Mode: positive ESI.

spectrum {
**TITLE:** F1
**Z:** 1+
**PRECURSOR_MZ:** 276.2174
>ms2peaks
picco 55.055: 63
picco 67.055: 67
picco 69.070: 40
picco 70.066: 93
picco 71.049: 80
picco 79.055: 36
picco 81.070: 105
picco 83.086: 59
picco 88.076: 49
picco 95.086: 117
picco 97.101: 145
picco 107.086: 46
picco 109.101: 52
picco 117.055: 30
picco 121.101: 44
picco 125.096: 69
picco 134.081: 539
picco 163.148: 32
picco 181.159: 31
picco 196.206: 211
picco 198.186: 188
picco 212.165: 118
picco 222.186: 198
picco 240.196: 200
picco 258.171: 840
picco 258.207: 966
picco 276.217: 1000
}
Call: Peaks explained: 258.207 C14H28NO3+, 196.206 C13H26N+, 134.081 C5H12NO3+. C14H30NO4+; most likely C14H29NO4 as [M+H]+. No structure assigned. Elutes at 3.6 min.

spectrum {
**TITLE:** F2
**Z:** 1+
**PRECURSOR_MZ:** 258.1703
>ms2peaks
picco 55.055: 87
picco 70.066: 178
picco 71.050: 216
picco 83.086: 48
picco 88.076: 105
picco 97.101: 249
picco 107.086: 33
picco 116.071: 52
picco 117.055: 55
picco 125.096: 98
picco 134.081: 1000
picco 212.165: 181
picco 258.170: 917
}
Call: Main product ions: 134.081 C5H12NO3+, 97.101 C7H13+. Composition C13H24NO4+; not identified further. Possibly an in-source product of F1. Elutes at 3.6 min.

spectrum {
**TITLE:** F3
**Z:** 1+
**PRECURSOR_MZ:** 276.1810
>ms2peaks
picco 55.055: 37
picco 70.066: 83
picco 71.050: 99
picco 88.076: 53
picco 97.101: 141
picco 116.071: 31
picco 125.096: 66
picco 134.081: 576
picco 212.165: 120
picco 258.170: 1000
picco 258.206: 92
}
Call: Fragment formulas: 258.170 C13H24NO4+, 212.165 C12H22NO2+, 134.081 C5H12NO3+, 97.101 C7H13+, 71.050 C4H7O+, 70.066 C4H8N+. C13H26NO5+; most likely C13H25NO5 as [M+H]+. No structure assigned. Elutes at 3.6 min.

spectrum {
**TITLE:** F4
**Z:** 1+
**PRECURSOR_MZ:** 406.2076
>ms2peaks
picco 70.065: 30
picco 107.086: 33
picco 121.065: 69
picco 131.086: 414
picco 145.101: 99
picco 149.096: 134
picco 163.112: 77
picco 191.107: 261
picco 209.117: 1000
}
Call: Main product ions: 209.117 C12H17O3+, 131.086 C10H11+. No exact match. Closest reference: a known compound, CC1=C(COC2OC(CO)C(O)C(O)C2O)C(C(CO)C(=O)O)CC1 ([M+NH4]+ 380.1915), shifted by +26.0157 (+C2H2). Formula C18H28O9, [M+NH4]+. The scaffold is a hypothesis. Elutes at 3.6 min.

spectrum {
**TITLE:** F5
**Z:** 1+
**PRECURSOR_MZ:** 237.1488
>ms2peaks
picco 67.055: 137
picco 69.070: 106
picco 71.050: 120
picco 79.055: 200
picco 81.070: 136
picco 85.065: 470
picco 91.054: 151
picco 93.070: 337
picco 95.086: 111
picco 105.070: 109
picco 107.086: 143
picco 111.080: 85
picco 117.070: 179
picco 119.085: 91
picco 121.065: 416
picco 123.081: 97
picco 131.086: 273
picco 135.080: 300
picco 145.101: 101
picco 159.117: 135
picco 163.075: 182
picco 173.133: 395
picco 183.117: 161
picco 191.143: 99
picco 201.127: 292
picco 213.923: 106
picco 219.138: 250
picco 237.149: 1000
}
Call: Peaks explained: 173.133 C13H17+, 121.065 C8H9O+, 85.065 C5H9O+. Composition C14H21O3+; not identified further. Elutes at 3.6 min.

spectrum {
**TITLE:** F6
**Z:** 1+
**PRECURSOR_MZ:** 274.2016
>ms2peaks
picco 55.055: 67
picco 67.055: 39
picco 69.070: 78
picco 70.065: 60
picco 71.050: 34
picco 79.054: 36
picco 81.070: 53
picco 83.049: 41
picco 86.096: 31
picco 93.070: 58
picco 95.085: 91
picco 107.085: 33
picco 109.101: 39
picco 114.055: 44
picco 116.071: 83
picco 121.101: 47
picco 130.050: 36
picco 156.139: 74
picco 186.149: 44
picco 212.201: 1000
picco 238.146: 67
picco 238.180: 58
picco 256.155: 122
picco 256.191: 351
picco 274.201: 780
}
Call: Composition C14H28NO4+; not identified further. Elutes at 3.6 min.

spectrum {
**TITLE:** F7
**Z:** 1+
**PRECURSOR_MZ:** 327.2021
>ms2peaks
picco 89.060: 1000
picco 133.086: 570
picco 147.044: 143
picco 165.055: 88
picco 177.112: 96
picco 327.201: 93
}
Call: Assigned ions: 177.112 C8H17O4+, 165.055 C9H9O3+, 147.044 C9H7O2+, 133.086 C6H13O3+, 89.060 C4H9O2+. heptaethylene glycol, OCCOCCOCCOCCOCCOCCOCCO; C14H30O8, [M+H]+. No standard was run. Elutes at 3.7 min.
Candidates for C14H30O8 [M+H]+, with the chance of each: heptaethylene glycol, OCCOCCOCCOCCOCCOCCOCCO, p=0.97; other, p=0.03

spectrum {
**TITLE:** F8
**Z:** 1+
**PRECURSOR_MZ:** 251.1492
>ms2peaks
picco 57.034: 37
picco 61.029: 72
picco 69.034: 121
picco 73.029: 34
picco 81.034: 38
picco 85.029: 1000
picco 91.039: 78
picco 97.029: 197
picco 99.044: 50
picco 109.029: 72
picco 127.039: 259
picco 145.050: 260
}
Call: Fragments: 127.039 C6H7O3+, 97.029 C5H5O2+, 85.029 C4H5O2+. C11H23O6+; most likely C11H22O6 as [M+H]+. No structure assigned. Elutes at 3.7 min.

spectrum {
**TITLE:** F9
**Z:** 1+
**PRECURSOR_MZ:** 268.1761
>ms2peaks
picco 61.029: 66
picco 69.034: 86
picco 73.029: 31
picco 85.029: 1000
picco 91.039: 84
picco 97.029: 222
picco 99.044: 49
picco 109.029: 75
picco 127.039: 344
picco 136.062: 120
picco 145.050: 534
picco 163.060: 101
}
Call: Peaks explained: 145.050 C6H9O4+, 127.039 C6H7O3+, 85.029 C4H5O2+. C11H26NO6+; most likely C11H22O6 as [M+NH4]+. No structure assigned. Elutes at 3.7 min.
Candidates for C11H22O6 [M+NH4]+, with the chance of each: pentyl glucoside, CCCCCOC1OC(CO)C(O)C(O)C1O, p=0.29; 2-(hydroxymethyl)-6-(3-methylbutoxy)oxane-3,4,5-triol, CC(C)CCOC1OC(CO)C(O)C(O)C1O, p=0.14; 2-Methylbutyl beta-glucopyranoside, CCC(C)COC1OC(CO)C(O)C(O)C1O, p=0.07; 2-pentanol-2-O-beta-d-glucopyranoside, CCCC(C)OC1OC(CO)C(O)C(O)C1O, p=0.04; other, p=0.46

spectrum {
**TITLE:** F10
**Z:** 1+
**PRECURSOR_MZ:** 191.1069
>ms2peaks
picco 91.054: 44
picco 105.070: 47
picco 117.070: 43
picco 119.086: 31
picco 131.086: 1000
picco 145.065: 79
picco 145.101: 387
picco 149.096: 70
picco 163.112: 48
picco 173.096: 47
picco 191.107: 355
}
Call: Composition C12H15O2+; not identified further. May be an in-source fragment of F4. Elutes at 3.7 min.

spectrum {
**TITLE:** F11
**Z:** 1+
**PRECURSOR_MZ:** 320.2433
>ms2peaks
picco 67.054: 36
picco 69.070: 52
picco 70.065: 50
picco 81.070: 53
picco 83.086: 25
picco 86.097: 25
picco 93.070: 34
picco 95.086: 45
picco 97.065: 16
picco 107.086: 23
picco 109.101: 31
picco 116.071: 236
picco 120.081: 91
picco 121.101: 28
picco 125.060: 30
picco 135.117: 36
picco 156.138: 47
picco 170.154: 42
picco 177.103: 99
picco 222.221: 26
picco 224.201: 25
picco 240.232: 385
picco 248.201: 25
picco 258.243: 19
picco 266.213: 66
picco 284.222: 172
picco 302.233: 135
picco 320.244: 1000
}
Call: C16H34NO5+; most likely C16H33NO5 as [M+H]+. No structure assigned. Elutes at 3.7 min.

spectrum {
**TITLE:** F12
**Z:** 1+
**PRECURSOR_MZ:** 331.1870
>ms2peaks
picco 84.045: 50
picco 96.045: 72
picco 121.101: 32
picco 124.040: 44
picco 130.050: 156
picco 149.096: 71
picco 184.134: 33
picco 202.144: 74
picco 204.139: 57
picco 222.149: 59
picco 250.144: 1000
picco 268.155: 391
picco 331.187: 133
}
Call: C15H27N2O6+; most likely C15H26N2O6 as [M+H]+. No structure assigned. Elutes at 3.7 min.

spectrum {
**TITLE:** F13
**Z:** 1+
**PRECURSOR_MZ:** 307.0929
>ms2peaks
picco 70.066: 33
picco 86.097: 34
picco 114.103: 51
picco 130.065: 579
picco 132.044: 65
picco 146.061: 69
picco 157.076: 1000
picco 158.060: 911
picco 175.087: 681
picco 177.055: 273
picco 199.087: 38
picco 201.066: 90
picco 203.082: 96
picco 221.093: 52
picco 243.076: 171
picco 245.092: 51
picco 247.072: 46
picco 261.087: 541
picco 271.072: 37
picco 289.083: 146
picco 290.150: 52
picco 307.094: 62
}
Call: Main product ions: 158.060 C10H8NO+, 157.076 C10H9N2+. C14H15N2O6+; most likely C14H14N2O6 as [M+H]+. No structure assigned. Elutes at 3.8 min.

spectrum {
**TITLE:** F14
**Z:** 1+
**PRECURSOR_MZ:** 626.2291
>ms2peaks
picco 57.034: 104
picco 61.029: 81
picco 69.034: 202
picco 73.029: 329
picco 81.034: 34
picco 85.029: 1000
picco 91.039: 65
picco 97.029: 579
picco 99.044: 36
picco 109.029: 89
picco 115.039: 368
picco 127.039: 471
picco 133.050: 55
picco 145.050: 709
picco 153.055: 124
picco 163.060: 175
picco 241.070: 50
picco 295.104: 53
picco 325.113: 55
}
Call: Fragments: 145.050 C6H9O4+, 127.039 C6H7O3+, 97.029 C5H5O2+, 85.029 C4H5O2+. Composition C25H40NO17+; not identified further. Elutes at 3.8 min.

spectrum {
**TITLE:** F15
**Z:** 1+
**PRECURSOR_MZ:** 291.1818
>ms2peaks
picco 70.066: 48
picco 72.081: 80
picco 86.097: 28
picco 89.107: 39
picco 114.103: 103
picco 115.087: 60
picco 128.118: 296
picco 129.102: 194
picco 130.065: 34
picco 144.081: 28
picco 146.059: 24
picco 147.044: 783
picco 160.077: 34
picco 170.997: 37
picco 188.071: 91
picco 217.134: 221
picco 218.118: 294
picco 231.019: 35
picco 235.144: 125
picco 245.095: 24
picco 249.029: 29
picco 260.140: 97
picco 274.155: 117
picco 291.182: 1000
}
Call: Fragment formulas: 235.144 C13H19N2O2+, 218.118 C13H16NO2+, 217.134 C13H17N2O+, 147.044 C9H7O2+, 129.102 C6H13N2O+, 128.118 C6H14N3+. C15H23N4O2+; most likely C15H22N4O2 as [M+H]+. No structure assigned. Elutes at 3.8 min.
Candidates for C15H22N4O2 [M+H]+, with the chance of each: CNC(=N)NCCCCNC(=O)C=Cc1ccc(O)cc1 (in silico), p=0.16; N=C(N)NCCCCCNC(=O)C=Cc1ccc(O)cc1 (in silico), p=0.03; other, p=0.81

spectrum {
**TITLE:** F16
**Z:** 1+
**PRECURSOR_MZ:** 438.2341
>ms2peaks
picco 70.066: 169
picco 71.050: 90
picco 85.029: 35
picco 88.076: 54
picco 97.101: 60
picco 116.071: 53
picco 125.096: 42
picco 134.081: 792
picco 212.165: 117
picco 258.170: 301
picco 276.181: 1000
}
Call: Tentative composition C19H36NO10+. Elutes at 3.8 min.

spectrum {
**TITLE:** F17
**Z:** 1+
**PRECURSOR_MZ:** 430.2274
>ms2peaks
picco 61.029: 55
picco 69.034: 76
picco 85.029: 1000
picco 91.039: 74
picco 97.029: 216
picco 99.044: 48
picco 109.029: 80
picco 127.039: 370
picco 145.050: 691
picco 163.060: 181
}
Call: Fragments: 163.060 C6H11O5+, 145.050 C6H9O4+, 127.039 C6H7O3+, 109.029 C6H5O2+, 97.029 C5H5O2+, 85.029 C4H5O2+. C17H36NO11+; most likely C17H32O11 as [M+NH4]+. No structure assigned. Elutes at 3.8 min.
Candidates for C17H32O11 [M+NH4]+, with the chance of each: CCCCCOC1OC(CO)C(OC2OC(CO)C(O)C(O)C2O)C(O)C1O, p=0.07; CCCC(C)OC1OC(COC2OC(CO)C(O)C(O)C2O)C(O)C(O)C1O, p=0.04; Isopentyl gentiobioside, CC(C)CCOC1OC(COC2OC(CO)C(O)C(O)C2O)C(O)C(O)C1O, p=0.03; other, p=0.86

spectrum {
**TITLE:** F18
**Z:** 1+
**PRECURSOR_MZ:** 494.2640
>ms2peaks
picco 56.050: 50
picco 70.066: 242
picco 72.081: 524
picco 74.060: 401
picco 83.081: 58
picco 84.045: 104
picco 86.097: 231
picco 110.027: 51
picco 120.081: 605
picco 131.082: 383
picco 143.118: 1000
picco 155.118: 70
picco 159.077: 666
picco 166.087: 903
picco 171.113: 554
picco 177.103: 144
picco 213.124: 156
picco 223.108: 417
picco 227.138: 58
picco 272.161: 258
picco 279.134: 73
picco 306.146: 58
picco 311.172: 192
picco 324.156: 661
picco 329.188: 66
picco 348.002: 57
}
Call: C23H36N5O7+; most likely C23H35N5O7 as [M+H]+. No structure assigned. Elutes at 3.8 min.

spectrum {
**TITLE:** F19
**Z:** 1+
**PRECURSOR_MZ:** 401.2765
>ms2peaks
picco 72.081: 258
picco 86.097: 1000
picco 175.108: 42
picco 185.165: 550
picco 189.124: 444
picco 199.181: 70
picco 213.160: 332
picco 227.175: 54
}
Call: Main product ions: 189.124 C8H17N2O3+, 185.165 C10H21N2O+, 86.097 C5H12N+. C19H37N4O5+; most likely C19H36N4O5 as [M+H]+. No structure assigned. Elutes at 3.9 min.

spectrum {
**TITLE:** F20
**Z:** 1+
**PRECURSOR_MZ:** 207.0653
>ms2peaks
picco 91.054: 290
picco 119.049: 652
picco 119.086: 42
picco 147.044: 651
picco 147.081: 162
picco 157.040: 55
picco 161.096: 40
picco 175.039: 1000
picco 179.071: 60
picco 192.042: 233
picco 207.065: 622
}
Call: Composition C11H11O4+; not identified further. Elutes at 3.9 min.

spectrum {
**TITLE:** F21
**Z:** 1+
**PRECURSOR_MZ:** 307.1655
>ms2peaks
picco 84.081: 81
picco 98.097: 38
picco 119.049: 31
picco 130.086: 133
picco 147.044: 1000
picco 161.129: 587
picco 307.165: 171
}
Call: C16H23N2O4+; most likely C16H22N2O4 as [M+H]+. No structure assigned. Elutes at 3.9 min.

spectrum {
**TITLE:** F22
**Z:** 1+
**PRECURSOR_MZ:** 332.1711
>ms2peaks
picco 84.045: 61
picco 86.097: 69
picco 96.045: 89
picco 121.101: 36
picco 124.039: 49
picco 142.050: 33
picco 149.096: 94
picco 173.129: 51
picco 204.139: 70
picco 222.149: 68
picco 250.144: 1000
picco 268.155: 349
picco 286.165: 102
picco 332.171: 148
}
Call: Composition C15H26NO7+; not identified further. Elutes at 3.9 min.

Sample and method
Instrument: Q Exactive
Material: Tomato
Method: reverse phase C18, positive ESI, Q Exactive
Extract: methanol-water 1:1
Study: Burger ingredients common human diet
Accession: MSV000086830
